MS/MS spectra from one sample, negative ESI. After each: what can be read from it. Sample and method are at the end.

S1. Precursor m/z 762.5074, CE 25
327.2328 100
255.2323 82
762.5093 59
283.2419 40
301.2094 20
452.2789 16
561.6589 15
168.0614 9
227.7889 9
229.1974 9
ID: Ion C43H73NO8P-, likely [M-H]- of C43H74NO8P; structure open. tR 19.2 min.
Peak assignments: 762.5093 = C43H73NO8P- precursor; 452.2789 = C21H43NO7P-; 327.2328 = C22H31O2-; 283.2419 = C21H31-; 255.2323 = C16H31O2-

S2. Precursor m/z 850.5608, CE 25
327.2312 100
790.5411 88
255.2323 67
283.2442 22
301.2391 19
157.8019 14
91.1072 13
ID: PC 16:0_22:6, C46H80NO8P, [M+HCOO]-; phosphatidylcholine by its class-specific fragments. Chain lengths come from the fragments; sn-positions and double-bond positions are open. tR 19.2 min.
Peak assignments: 327.2312 = C15H36O5P-; 301.2391 = C17H33O4-; 255.2323 = C16H31O2-

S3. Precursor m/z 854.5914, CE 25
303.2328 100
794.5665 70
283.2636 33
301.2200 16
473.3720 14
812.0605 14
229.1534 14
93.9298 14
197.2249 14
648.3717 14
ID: Level 3: PC 18:0_20:4 | C46H84NO8P | [M+HCOO]-. Chain lengths come from the fragments; sn-positions and double-bond positions are open. tR 19.2 min.
Peak assignments: 303.2328 = C20H31O2-; 283.2636 = C18H35O2-

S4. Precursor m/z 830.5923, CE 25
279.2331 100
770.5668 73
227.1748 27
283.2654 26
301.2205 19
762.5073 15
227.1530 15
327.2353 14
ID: Level 3: PC 18:0_18:2 | C44H84NO8P | [M+HCOO]-. tR 19.2 min.
Peak assignments: 279.2331 = C18H31O2-

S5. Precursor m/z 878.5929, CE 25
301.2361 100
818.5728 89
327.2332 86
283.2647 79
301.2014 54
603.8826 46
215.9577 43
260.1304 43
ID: Level 3: PC 18:0_22:6 | C48H84NO8P | [M+HCOO]-. tR 19.3 min.
Peak assignments: 327.2332 = C22H31O2-; 301.2014 = C16H29O5-; 283.2647 = C18H35O2-

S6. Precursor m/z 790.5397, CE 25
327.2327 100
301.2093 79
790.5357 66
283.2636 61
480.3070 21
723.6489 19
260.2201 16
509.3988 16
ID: [M-H]- of PE 40:6, C45H78NO8P. tR 19.3 min.
Peak assignments: 790.5357 = C45H77NO8P- precursor; 327.2327 = C22H31O2-; 283.2636 = C18H35O2-

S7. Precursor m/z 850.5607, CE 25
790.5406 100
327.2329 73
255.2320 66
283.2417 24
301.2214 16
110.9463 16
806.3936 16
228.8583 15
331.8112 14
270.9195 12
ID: phosphatidylcholine; PC 16:0_22:6; C46H80NO8P; [M+HCOO]-. tR 19.3 min.
Peak assignments: 790.5406 = C45H77NO8P- (loss of C2H4O2); 327.2329 = C22H31O2-; 255.2320 = C16H31O2-

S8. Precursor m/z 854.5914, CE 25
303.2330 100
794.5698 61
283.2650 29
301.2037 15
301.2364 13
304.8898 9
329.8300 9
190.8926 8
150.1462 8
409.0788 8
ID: Head-group and chain ions give phosphatidylcholine: PC 18:0_20:4, C46H84NO8P, [M+HCOO]-. tR 19.3 min.
Peak assignments: 794.5698 = C45H81NO8P- (loss of C2H4O2); 303.2330 = C20H31O2-; 301.2037 = C19H27NO2-•; 283.2650 = C18H35O2-

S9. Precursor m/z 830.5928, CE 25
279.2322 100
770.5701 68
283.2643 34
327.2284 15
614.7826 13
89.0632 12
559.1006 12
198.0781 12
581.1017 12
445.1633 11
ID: PC 18:0_18:2, C44H84NO8P, [M+HCOO]-; phosphatidylcholine by its class-specific fragments. tR 19.4 min.
Peak assignments: 770.5701 = C43H81NO8P- (loss of C2H4O2); 445.1633 = C20H30O9P-; 283.2643 = C18H35O2-; 279.2322 = C18H31O2-

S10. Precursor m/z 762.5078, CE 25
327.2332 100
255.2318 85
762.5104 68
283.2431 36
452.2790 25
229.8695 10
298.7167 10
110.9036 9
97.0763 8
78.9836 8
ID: Ion C43H73NO8P-, likely [M-H]- of C43H74NO8P; structure open. tR 19.4 min.
Peak assignments: 762.5104 = C43H73NO8P- precursor; 327.2332 = C22H31O2-; 283.2431 = C21H31-; 255.2318 = C16H31O2-

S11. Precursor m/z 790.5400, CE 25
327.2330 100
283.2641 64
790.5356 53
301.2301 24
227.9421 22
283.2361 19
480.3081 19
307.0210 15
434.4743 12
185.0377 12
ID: Ion C45H77NO8P-, likely [M-H]- of C45H78NO8P; structure open. tR 19.4 min.
Peak assignments: 790.5356 = C45H77NO8P- precursor; 480.3081 = C23H47NO7P-; 327.2330 = C22H31O2-; 283.2641 = C18H35O2-; 185.0377 = C8H10O3P-

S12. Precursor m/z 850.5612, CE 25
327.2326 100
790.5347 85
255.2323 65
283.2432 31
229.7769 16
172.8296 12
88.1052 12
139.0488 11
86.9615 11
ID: phosphatidylcholine; PC 16:0_22:6; C46H80NO8P; [M+HCOO]-. tR 19.5 min.
Peak assignments: 327.2326 = C22H31O2-; 283.2432 = C21H31-; 255.2323 = C16H31O2-

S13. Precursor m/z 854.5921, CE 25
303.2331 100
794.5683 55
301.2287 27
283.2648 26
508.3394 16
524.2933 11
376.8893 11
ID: Level 3: PC 18:0_20:4 | C46H84NO8P | [M+HCOO]-. tR 19.5 min.
Peak assignments: 794.5683 = C45H81NO8P- (loss of C2H4O2); 508.3394 = C25H51NO7P-; 303.2331 = C20H31O2-; 283.2648 = C18H35O2-

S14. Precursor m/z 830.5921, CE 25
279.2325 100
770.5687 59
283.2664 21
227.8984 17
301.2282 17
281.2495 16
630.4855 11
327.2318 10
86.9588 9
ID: Ion C45H85NO10P-, likely [M+HCOO]- of C44H84NO8P; structure open. tR 19.5 min.
Peak assignments: 770.5687 = C43H81NO8P- (loss of C2H4O2); 630.4855 = C35H69NO6P-; 327.2318 = C22H31O2-; 279.2325 = C18H31O2-

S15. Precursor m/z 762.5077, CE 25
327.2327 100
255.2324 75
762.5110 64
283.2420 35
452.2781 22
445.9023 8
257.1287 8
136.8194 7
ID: Ion C43H73NO8P-, likely [M-H]- of C43H74NO8P; structure open. Class: Glycerophospholipids. tR 19.5 min.
Peak assignments: 762.5110 = C43H73NO8P- precursor; 452.2781 = C21H43NO7P-; 327.2327 = C22H31O2-; 283.2420 = C21H31-; 255.2324 = C16H31O2-

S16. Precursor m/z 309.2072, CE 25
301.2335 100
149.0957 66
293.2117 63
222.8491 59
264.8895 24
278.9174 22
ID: No confident match or formula. tR 19.6 min.

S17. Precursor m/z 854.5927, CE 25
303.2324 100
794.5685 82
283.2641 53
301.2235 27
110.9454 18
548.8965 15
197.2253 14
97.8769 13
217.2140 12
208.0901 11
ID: Lipid: PC 18:0_20:4 (C46H84NO8P, [M+HCOO]-). tR 19.6 min.
Peak assignments: 794.5685 = C45H81NO8P- (loss of C2H4O2); 303.2324 = C20H31O2-; 283.2641 = C18H35O2-

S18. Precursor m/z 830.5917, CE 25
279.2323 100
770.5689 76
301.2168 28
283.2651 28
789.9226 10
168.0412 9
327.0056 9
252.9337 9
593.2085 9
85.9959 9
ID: Lipid: PC 18:0_18:2 (C44H84NO8P, [M+HCOO]-). tR 19.6 min.
Peak assignments: 770.5689 = C43H81NO8P- (loss of C2H4O2); 301.2168 = C20H29O2-; 279.2323 = C18H31O2-

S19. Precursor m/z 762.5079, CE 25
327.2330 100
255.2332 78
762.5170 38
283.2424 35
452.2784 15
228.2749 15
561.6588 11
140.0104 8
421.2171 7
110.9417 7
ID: [M-H]- of PE 16:0_22:6, C43H74NO8P (rule-based lipid annotation). tR 19.6 min.
Peak assignments: 452.2784 = C21H43NO7P-; 327.2330 = C22H31O2-; 283.2424 = C21H31-; 255.2332 = C16H31O2-

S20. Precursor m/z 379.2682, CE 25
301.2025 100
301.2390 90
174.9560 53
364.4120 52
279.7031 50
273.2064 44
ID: Unknown. tR 19.6 min.

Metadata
MS platform: Thermo Q Exactive Plus Orbitrap
Study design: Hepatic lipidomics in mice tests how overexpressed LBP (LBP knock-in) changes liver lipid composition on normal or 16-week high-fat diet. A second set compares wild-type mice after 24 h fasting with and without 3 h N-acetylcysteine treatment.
Method: negative mode, reversed phase C18
Run type: pooled QC
This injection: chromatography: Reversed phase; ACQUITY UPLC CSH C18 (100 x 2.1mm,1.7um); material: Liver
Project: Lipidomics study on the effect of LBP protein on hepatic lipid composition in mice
